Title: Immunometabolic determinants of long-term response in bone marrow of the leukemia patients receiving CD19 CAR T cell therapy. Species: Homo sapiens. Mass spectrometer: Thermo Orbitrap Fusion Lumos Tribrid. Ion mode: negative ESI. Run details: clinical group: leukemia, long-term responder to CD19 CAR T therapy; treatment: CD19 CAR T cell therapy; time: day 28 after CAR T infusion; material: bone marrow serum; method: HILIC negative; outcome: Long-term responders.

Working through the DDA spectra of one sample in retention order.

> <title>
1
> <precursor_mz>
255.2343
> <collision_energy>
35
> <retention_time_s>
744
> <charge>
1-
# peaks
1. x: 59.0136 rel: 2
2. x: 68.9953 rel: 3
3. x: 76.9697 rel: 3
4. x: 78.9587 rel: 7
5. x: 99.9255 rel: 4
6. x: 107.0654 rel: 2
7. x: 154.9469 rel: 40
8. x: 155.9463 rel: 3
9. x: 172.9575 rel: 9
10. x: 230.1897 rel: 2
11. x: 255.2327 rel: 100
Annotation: No confident match or formula.

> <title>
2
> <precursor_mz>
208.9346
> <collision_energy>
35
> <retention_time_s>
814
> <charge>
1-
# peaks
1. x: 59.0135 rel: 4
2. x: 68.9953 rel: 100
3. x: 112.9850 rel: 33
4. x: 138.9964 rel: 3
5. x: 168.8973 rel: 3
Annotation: No confident match or formula.

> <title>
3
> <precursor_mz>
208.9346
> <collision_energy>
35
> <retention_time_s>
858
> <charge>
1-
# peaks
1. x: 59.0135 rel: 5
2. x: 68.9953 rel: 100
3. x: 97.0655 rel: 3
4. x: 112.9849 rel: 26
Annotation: Unassigned.

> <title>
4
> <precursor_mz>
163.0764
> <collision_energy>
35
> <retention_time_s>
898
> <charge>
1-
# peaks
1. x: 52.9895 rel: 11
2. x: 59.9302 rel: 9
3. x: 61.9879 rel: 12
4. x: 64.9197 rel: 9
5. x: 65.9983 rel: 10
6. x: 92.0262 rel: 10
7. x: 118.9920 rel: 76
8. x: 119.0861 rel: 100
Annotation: The ion is C10H11O2-.
Peak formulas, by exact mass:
92.0262 C6H4O-•
119.0861 C9H11-
